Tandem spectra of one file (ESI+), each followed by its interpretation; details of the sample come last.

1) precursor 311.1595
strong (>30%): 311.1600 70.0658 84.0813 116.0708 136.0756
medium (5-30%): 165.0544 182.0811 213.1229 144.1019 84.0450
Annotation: Likely formula C15H22N2O5 ([M+H]+, ion C15H23N2O5+). Estimated probability 0.75. RT = 0.5 min.
Annotated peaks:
70.0658 C4H8N+
84.0450 C4H6NO+
84.0813 C5H10N+
116.0708 C5H10NO2+
136.0756 C8H10NO+
144.1019 C7H14NO2+
165.0544 C9H9O3+
182.0811 C9H12NO3+
213.1229 C10H17N2O3+ (loss of C5H6O2)
311.1600 C15H23N2O5+ precursor
Structure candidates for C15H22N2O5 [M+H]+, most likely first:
NCCCCC(NC(Cc1ccc(O)cc1)C(=O)O)C(=O)O, p=11%
not listed, p=89%

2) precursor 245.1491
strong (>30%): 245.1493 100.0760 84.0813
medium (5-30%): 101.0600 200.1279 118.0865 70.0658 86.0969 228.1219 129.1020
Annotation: Composition C11H21N2O4+; not identified further. Estimated probability 1.00. RT = 0.5 min.
Annotated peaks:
70.0658 C4H8N+
84.0813 C5H10N+
86.0969 C5H12N+
100.0760 C5H10NO+
101.0600 C5H9O2+
118.0865 C5H12NO2+
129.1020 C6H13N2O+
200.1279 C10H18NO3+ (loss of CH3NO)
245.1493 C11H21N2O4+ precursor

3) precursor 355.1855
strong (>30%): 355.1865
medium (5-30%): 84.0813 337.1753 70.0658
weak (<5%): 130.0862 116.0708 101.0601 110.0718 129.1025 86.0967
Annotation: Likely formula C17H26N2O6 ([M+H]+, ion C17H27N2O6+). Estimated probability 0.76. RT = 0.4 min.
Annotated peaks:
70.0658 C4H8N+
84.0813 C5H10N+
86.0967 C5H12N+
101.0601 C5H9O2+
116.0708 C5H10NO2+
129.1025 C6H13N2O+
130.0862 C6H12NO2+
337.1753 C17H25N2O5+ (loss of H2O)
355.1865 C17H27N2O6+ precursor

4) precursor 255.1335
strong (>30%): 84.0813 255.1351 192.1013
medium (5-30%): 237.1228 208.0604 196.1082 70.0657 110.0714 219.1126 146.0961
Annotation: Composition C12H19N2O4+; not identified further. Estimated probability 1.00. RT = 0.4 min.
Annotated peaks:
70.0657 C4H8N+
84.0813 C5H10N+
146.0961 C10H12N+
192.1013 C11H14NO2+ (loss of CH5NO2)
219.1126 C12H15N2O2+ (loss of 2 H2O)
237.1228 C12H17N2O3+ (loss of H2O)
255.1351 C12H19N2O4+ precursor

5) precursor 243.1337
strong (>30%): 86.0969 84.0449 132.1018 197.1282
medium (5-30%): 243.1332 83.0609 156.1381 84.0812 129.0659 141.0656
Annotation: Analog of Pyroglutamylvaline (CC(C)C(NC(=O)C1CCC(=O)N1)C(=O)O); mass difference +14.0157, +CH2. (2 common, 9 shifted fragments) That gives C11H18N2O4 ([M+H]+). The formula is firmer than the structure. RT = 0.6 min.
Annotated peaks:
84.0449 C4H6NO+
84.0812 C5H10N+
86.0969 C5H12N+
129.0659 C5H9N2O2+
132.1018 C6H14NO2+
197.1282 C10H17N2O2+ (loss of CH2O2)
243.1332 C11H19N2O4+ precursor

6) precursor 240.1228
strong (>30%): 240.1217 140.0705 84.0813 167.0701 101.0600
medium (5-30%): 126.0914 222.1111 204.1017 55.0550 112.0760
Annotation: Composition C12H18NO4+; not identified further. Estimated probability 0.98. RT = 0.4 min.
Annotated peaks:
55.0550 C4H7+
84.0813 C5H10N+
101.0600 C5H9O2+
112.0760 C6H10NO+
126.0914 C7H12NO+
140.0705 C7H10NO2+
167.0701 C9H11O3+ (loss of C3H7NO)
204.1017 C12H14NO2+ (loss of 2 H2O)
240.1217 C12H18NO4+ precursor
Structure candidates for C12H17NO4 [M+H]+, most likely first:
O=C(O)C1(NCc2ccc(CO)o2)CCCC1, p=14%
not listed, p=86%

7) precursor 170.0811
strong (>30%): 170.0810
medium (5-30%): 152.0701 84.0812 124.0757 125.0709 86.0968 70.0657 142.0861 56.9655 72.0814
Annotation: Composition C8H12NO3+; not identified further. Estimated probability 0.99. RT = 0.6 min.
Annotated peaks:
70.0657 C4H8N+
72.0814 C4H10N+ (loss of C4H2O3)
84.0812 C5H10N+ (loss of C3H2O3)
86.0968 C5H12N+ (loss of C3O3)
124.0757 C7H10NO+ (loss of CH2O2)
142.0861 C7H12NO2+ (loss of CO)
152.0701 C8H10NO2+ (loss of H2O)
170.0810 C8H12NO3+ precursor

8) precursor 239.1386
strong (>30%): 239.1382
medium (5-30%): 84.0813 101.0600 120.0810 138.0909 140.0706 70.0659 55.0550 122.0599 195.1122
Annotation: Composition C12H19N2O3+; not identified further. Estimated probability 0.97. RT = 0.5 min.
Annotated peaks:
55.0550 C4H7+
70.0659 C4H8N+
84.0813 C5H10N+
101.0600 C5H9O2+
120.0810 C8H10N+
122.0599 C7H8NO+
138.0909 C8H12NO+
140.0706 C7H10NO2+ (loss of C5H9NO)
195.1122 C10H15N2O2+ (loss of C2H4O)
239.1382 C12H19N2O3+ precursor

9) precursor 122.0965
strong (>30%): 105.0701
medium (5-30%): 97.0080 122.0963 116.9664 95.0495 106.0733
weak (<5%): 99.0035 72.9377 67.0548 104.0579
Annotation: Composition C8H12N+; not identified further. Estimated probability 1.00. RT = 0.6 min.
Annotated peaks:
105.0701 C8H9+ (loss of NH3)
122.0963 C8H12N+ precursor

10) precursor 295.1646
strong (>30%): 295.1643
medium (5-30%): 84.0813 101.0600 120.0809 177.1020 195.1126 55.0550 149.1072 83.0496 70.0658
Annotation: Ion formula probably C15H23N2O4+. Estimated probability 0.78. RT = 0.6 min.
Annotated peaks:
55.0550 C4H7+
70.0658 C4H8N+
83.0496 C5H7O+
84.0813 C5H10N+
101.0600 C5H9O2+
120.0809 C8H10N+
149.1072 C9H13N2+
177.1020 C10H13N2O+
195.1126 C10H15N2O2+
295.1643 C15H23N2O4+ precursor

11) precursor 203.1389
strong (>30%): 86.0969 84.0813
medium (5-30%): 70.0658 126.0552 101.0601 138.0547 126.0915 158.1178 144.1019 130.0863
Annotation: Composition C9H19N2O3+; not identified further. Estimated probability 1.00. RT = 0.5 min.
Annotated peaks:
70.0658 C4H8N+
84.0813 C5H10N+
86.0969 C5H12N+
101.0601 C5H9O2+
126.0552 C6H8NO2+ (loss of C3H11NO)
126.0915 C7H12NO+ (loss of C2H7NO2)
130.0863 C6H12NO2+ (loss of C3H7NO)
144.1019 C7H14NO2+ (loss of C2H5NO)
158.1178 C8H16NO2+ (loss of CH3NO)

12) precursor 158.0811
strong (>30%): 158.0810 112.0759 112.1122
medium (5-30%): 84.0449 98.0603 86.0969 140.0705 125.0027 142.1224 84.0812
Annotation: Composition C7H12NO3+; not identified further. Estimated probability 1.00. RT = 0.5 min.
Annotated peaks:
84.0449 C4H6NO+ (loss of C3H6O2)
84.0812 C5H10N+ (loss of C2H2O3)
86.0969 C5H12N+ (loss of C2O3)
98.0603 C5H8NO+ (loss of C2H4O2)
112.0759 C6H10NO+ (loss of CH2O2)
140.0705 C7H10NO2+ (loss of H2O)
158.0810 C7H12NO3+ precursor
Structure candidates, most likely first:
2-(ethylamino)pentanedioic acid, CCNC(CCC(=O)O)C(=O)O as [M+H-H2O]+, p=10%
1-ethyl-5-oxopyrrolidine-2-carboxylic acid, CCN1C(=O)CCC1C(=O)O as [M+H]+, p=6%
not listed, p=84%

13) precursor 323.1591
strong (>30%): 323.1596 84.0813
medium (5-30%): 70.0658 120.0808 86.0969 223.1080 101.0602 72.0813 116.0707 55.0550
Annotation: Ion formula probably C16H23N2O5+. This ion alone may not settle the call. Estimated probability 0.67. RT = 0.5 min.
Annotated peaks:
55.0550 C4H7+
70.0658 C4H8N+
72.0813 C4H10N+
84.0813 C5H10N+
86.0969 C5H12N+
101.0602 C5H9O2+
116.0707 C5H10NO2+
120.0808 C8H10N+
223.1080 C11H15N2O3+
323.1596 C16H23N2O5+ precursor

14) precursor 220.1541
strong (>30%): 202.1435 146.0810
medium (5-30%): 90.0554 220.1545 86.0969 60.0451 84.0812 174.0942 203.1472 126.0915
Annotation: Likely formula C10H21NO4 ([M+H]+, ion C10H22NO4+). Estimated probability 0.97. RT = 0.5 min.
Annotated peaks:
60.0451 C2H6NO+
84.0812 C5H10N+
86.0969 C5H12N+
90.0554 C3H8NO2+
126.0915 C7H12NO+ (loss of C3H10O3)
146.0810 C6H12NO3+ (loss of C4H10O)
202.1435 C10H20NO3+ (loss of H2O)
220.1545 C10H22NO4+ precursor
Structure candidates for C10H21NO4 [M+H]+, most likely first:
Miglustat, CCCCN1CC(O)C(O)C(O)C1CO, p=11%
not listed, p=89%

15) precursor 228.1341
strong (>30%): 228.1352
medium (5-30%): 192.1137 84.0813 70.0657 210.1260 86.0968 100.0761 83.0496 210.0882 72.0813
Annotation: Ion formula probably C10H18N3O3+. This ion alone may not settle the call. Estimated probability 0.88. RT = 0.5 min.
Annotated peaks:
70.0657 C4H8N+
72.0813 C4H10N+
83.0496 C5H7O+
84.0813 C5H10N+
86.0968 C5H12N+
100.0761 C5H10NO+
192.1137 C10H14N3O+ (loss of 2 H2O)
228.1352 C10H18N3O3+ precursor

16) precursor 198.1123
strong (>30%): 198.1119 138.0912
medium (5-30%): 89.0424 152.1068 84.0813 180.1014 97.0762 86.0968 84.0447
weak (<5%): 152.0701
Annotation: Composition C10H16NO3+; not identified further. Estimated probability 0.99. RT = 0.6 min.
Annotated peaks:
84.0447 C4H6NO+
84.0813 C5H10N+
86.0968 C5H12N+
138.0912 C8H12NO+ (loss of C2H4O2)
152.0701 C8H10NO2+ (loss of C2H6O)
152.1068 C9H14NO+ (loss of CH2O2)
180.1014 C10H14NO2+ (loss of H2O)
198.1119 C10H16NO3+ precursor

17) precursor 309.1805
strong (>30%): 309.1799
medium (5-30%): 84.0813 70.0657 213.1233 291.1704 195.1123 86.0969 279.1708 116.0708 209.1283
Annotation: Composition C16H25N2O4+; not identified further. Estimated probability 0.92. RT = 0.5 min.
Annotated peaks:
70.0657 C4H8N+
84.0813 C5H10N+
86.0969 C5H12N+
116.0708 C5H10NO2+
195.1123 C10H15N2O2+
209.1283 C11H17N2O2+
213.1233 C10H17N2O3+ (loss of C6H8O)
279.1708 C15H23N2O3+ (loss of CH2O)
291.1704 C16H23N2O3+ (loss of H2O)
309.1799 C16H25N2O4+ precursor

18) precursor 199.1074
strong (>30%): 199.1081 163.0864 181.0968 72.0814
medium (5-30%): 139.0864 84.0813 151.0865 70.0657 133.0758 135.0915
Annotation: Likely formula C9H14N2O3 ([M+H]+, ion C9H15N2O3+). Estimated probability 0.81. RT = 0.4 min.
Annotated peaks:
70.0657 C4H8N+
72.0814 C4H10N+
84.0813 C5H10N+
133.0758 C8H9N2+ (loss of CH6O3)
135.0915 C8H11N2+ (loss of CH2O2 + H2O)
139.0864 C7H11N2O+ (loss of C2H4O2)
151.0865 C8H11N2O+ (loss of CH4O2)
163.0864 C9H11N2O+ (loss of 2 H2O)
181.0968 C9H13N2O2+ (loss of H2O)
199.1081 C9H15N2O3+ precursor
Structure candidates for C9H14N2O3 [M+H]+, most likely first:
2-Methyl-3-(2',3',4'-trihydroxybutyl)pyrazine, Cc1nccnc1CC(O)C(O)CO, p=23%
not listed, p=77%

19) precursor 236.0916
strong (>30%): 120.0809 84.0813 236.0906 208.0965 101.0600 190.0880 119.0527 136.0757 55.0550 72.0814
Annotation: Ion formula probably C12H14NO4+. Estimated probability 0.87. RT = 0.6 min.
Annotated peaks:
55.0550 C4H7+
72.0814 C4H10N+
84.0813 C5H10N+
101.0600 C5H9O2+
120.0809 C8H10N+
136.0757 C8H10NO+
208.0965 C11H14NO3+ (loss of CO)
236.0906 C12H14NO4+ precursor

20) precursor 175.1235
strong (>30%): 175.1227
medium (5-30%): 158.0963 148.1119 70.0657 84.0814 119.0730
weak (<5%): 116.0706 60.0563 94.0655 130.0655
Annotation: Composition C11H15N2+; not identified further. Estimated probability 0.95. RT = 0.7 min.
Annotated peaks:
70.0657 C4H8N+
84.0814 C5H10N+ (loss of C6H5N)
94.0655 C6H8N+ (loss of C5H7N)
119.0730 C8H9N+•
130.0655 C9H8N+ (loss of C2H7N)
148.1119 C10H14N+ (loss of HCN)
158.0963 C11H12N+ (loss of NH3)
175.1227 C11H15N2+ precursor

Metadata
Organism or sample type: Rattus norvegicus
Mass spectrometer: Q Exactive
Study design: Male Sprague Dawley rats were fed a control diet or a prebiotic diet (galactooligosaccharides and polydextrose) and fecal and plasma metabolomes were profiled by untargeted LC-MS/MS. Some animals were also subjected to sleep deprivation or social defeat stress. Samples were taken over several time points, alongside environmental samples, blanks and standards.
Latitude and longitude as deposited: 42.06 N, 87.67 W
Material: feces
Strain: Sprague Dawley
Treatment: prebiotic diet (GOS and polydextrose)
Method: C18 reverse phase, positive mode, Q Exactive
Extract: methanol-water methanol-water (1:1)
Time: time point 1
Project: ONR Primary - Stool and Plasma
